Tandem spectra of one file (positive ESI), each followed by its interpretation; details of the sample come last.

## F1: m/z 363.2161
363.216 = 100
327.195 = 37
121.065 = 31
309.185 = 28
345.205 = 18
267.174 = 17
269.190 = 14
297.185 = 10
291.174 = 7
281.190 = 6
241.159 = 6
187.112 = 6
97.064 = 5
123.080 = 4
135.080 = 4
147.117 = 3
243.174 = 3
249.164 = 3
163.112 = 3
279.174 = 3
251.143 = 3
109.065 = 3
Putatively Hydrocortisone (C21H30O5, [M+H]+): CC12CCC(=O)C=C1CCC1C2C(O)CC2(C)C1CCC2(O)C(=O)CO. RT = 3.0 min.
Peak assignments: 363.216 = C21H31O5+ (precursor); 345.205 = C21H29O4+ loss of H2O; 327.195 = C21H27O3+ loss of 2 H2O; 309.185 = C21H25O2+ loss of 3 H2O; 297.185 = C20H25O2+ loss of CH6O3; 291.174 = C21H23O+ loss of H8O4; 281.190 = C20H25O+ loss of CH6O4; 279.174 = C20H23O+ loss of CH8O4; 269.190 = C19H25O+ loss of C2H6O4; 267.174 = C19H23O+ loss of C2H8O4; 251.143 = C18H19O+ loss of C3H12O4; 249.164 = C19H21+ loss of C2H10O5; 243.174 = C17H23O+ loss of C4H8O4; 241.159 = C17H21O+ loss of C4H10O4; 187.112 = C13H15O+ loss of C8H16O4; 163.112 = C11H15O+; 147.117 = C11H15+; 135.080 = C9H11O+; 123.080 = C8H11O+; 121.065 = C8H9O+; 109.065 = C7H9O+; 97.064 = C6H9O+

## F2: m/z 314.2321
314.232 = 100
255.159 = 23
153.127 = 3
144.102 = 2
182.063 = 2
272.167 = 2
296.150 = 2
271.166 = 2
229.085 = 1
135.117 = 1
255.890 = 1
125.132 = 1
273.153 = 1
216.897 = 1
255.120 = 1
Composition C17H32NO4+; not identified further. RT = 3.3 min.
Peak assignments: 314.232 = C17H32NO4+ (precursor); 255.159 = C14H23O4+ loss of C3H9N; 153.127 = C10H17O+ loss of C7H15NO3; 144.102 = C7H14NO2+ loss of C10H18O2; 135.117 = C10H15+ loss of C7H17NO4

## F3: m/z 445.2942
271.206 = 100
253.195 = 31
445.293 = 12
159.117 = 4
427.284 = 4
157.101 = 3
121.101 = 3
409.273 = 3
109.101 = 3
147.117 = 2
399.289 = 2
Ion C27H41O5+, likely [M+H]+ of C27H40O5; structure open. RT = 3.7 min.
Peak assignments: 445.293 = C27H41O5+ (precursor); 271.206 = C19H27O+ loss of C8H14O4; 253.195 = C19H25+ loss of C8H16O5

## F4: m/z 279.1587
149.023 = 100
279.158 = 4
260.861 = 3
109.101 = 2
Ion C16H23O4+, likely [M+H]+ of C16H22O4; structure open. RT = 4.1 min.
Possible structures for C16H22O4 [M+H]+ (probability): 46% Dibutyl phthalate, CCCCOC(=O)c1ccccc1C(=O)OCCCC; 6% Diisobutyl phthalate, CC(C)COC(=O)c1ccccc1C(=O)OCC(C)C; 5% Octyl hydrogen phthalate, CCCCCCCCOC(=O)c1ccccc1C(=O)O; 43% something else
Peak assignments: 279.158 = C16H23O4+ (precursor); 149.023 = C8H5O3+ loss of C8H18O

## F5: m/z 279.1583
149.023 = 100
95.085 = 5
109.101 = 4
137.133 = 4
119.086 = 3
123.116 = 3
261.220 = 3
C16H22O4, seen as [M+H]+. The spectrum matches Dibutyl phthalate, CCCCOC(=O)c1ccccc1C(=O)OCCCC (MSI level 2). Stereochemistry is not determined. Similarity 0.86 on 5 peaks. RT = 6.1 min.
Peak assignments: 149.023 = C8H5O3+ loss of C8H18O; 137.133 = C10H17+ loss of C6H6O4; 123.116 = C9H15+ loss of C7H8O4; 119.086 = C9H11+ loss of C7H12O4; 109.101 = C8H13+ loss of C8H10O4; 95.085 = C7H11+ loss of C9H12O4

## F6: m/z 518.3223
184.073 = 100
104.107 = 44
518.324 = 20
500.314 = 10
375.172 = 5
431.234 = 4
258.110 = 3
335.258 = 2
Fragments are those of a lysophosphatidylcholine. Mass fits LPC 18:3, C26H48NO7P, as [M+H]+. RT = 6.1 min.
Peak assignments: 518.324 = C26H49NO7P+ (precursor); 500.314 = C26H47NO6P+ loss of H2O; 184.073 = C5H15NO4P+; 104.107 = C5H14NO+

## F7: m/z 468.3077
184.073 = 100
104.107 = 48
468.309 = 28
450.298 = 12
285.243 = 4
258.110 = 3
Fragments are those of a lysophosphatidylcholine. Mass fits LPC 14:0, C22H46NO7P, as [M+H]+. RT = 6.2 min.
Peak assignments: 468.309 = C22H47NO7P+ (precursor); 450.298 = C22H45NO6P+ loss of H2O; 285.243 = C17H33O3+ loss of C5H14NO4P; 184.073 = C5H15NO4P+; 104.107 = C5H14NO+

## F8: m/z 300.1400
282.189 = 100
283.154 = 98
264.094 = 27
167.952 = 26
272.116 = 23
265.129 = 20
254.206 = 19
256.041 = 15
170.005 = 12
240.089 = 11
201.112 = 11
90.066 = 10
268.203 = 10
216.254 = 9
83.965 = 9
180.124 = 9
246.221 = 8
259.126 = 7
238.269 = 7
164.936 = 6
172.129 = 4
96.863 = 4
No annotation. RT = 6.2 min

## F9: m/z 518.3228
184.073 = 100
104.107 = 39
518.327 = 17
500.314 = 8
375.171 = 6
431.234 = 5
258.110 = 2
LPC 18:3, C26H48NO7P, [M+H]+; lysophosphatidylcholine by its class-specific fragments. RT = 6.3 min.
Peak assignments: 518.327 = C26H49NO7P+ (precursor); 500.314 = C26H47NO6P+ loss of H2O; 184.073 = C5H15NO4P+; 104.107 = C5H14NO+

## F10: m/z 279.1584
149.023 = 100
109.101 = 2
Formula C16H22O4, ion [M+H]+. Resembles Dibutyl phthalate (CCCCOC(=O)c1ccccc1C(=O)OCCCC) but not peak for peak; possibly an isomer. RT = 6.7 min.
Peak assignments: 149.023 = C8H5O3+ loss of C8H18O; 109.101 = C8H13+ loss of C8H10O4

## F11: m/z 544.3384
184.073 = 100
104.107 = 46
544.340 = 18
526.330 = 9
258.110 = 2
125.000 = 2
Fragments are those of a lysophosphatidylcholine. Mass fits LPC 20:4, C28H50NO7P, as [M+H]+. The chain is known only by its carbons and double bonds. RT = 6.8 min.
Peak assignments: 544.340 = C28H51NO7P+ (precursor); 526.330 = C28H49NO6P+ loss of H2O; 184.073 = C5H15NO4P+; 104.107 = C5H14NO+

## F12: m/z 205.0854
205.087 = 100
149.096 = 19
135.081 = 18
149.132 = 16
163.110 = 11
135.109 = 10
Composition C12H13O3+; not identified further. RT = 7.0 min.
Possible structures for C12H12O3 [M+H]+ (probability): 7% 6-hydroxy-2,3,7-trimethyl-1-benzofuran-5-carbaldehyde, Cc1oc2c(C)c(O)c(C=O)cc2c1C; 5% 4-ethyl-7-hydroxy-6-methylchromen-2-one, CCc1cc(=O)oc2cc(O)c(C)cc12; 4% 3,5,6-trimethylbenzene-1,2,4-tricarbaldehyde, Cc1c(C)c(C=O)c(C=O)c(C)c1C=O; 3% 7-methoxy-4,5-dimethylchromen-2-one, COc1cc(C)c2c(C)cc(=O)oc2c1; 81% something else
Peak assignments: 205.087 = C12H13O3+ (precursor); 149.096 = C10H13O+ loss of C2O2; 135.081 = C9H11O+ loss of C3H2O2

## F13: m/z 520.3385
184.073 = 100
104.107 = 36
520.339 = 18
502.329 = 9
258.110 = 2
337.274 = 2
Lipid: LPC 18:2 (C26H50NO7P, [M+H]+). RT = 7.1 min.
Peak assignments: 520.339 = C26H51NO7P+ (precursor); 502.329 = C26H49NO6P+ loss of H2O; 184.073 = C5H15NO4P+; 104.107 = C5H14NO+

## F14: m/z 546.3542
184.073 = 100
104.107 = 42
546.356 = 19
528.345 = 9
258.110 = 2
Level 3: LPC 20:3 | C28H52NO7P | [M+H]+. RT = 7.4 min.
Peak assignments: 546.356 = C28H53NO7P+ (precursor); 528.345 = C28H51NO6P+ loss of H2O; 184.073 = C5H15NO4P+; 104.107 = C5H14NO+

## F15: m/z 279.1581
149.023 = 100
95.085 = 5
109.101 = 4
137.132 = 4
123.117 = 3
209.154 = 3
[M+H]+ of C16H22O4. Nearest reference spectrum Dibutyl phthalate, C(CCC)OC(=O)c1ccccc1C(=O)OCCCC; the fit is partial, so an isomer is as likely. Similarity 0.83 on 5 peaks. RT = 7.6 min.
Peak assignments: 149.023 = C8H5O3+ loss of C8H18O; 137.132 = C10H17+ loss of C6H6O4; 123.117 = C9H15+ loss of C7H8O4; 109.101 = C8H13+ loss of C8H10O4; 95.085 = C7H11+ loss of C9H12O4

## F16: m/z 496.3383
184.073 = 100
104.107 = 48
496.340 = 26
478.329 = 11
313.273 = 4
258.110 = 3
Level 3: LPC 16:0 | C24H50NO7P | [M+H]+. RT = 7.6 min.
Peak assignments: 496.340 = C24H51NO7P+ (precursor); 478.329 = C24H49NO6P+ loss of H2O; 184.073 = C5H15NO4P+; 104.107 = C5H14NO+

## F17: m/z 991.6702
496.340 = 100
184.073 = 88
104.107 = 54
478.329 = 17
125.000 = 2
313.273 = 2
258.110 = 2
Composition C48H101N2O14P2+; not identified further. Class: Glycerophospholipids. RT = 7.7 min.
Peak assignments: 184.073 = C5H15NO4P+; 104.107 = C5H14NO+

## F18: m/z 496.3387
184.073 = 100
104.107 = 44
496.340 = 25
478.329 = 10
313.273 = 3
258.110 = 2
Fragments are those of a lysophosphatidylcholine. Mass fits LPC 16:0, C24H50NO7P, as [M+H]+. RT = 7.8 min.
Peak assignments: 496.340 = C24H51NO7P+ (precursor); 478.329 = C24H49NO6P+ loss of H2O; 184.073 = C5H15NO4P+; 104.107 = C5H14NO+

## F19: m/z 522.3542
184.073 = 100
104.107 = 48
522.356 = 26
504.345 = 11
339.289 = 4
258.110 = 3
lysophosphatidylcholine; LPC 18:1; C26H52NO7P; [M+H]+. RT = 7.8 min.
Peak assignments: 522.356 = C26H53NO7P+ (precursor); 504.345 = C26H51NO6P+ loss of H2O; 184.073 = C5H15NO4P+; 104.107 = C5H14NO+

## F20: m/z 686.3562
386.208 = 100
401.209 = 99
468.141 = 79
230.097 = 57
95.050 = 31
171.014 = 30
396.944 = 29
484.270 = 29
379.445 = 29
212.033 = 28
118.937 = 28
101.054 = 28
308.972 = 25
Unknown. RT = 8.2 min

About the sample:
Organism or sample type: Homo sapiens
MS platform: LTQ Velos ETD
Sample: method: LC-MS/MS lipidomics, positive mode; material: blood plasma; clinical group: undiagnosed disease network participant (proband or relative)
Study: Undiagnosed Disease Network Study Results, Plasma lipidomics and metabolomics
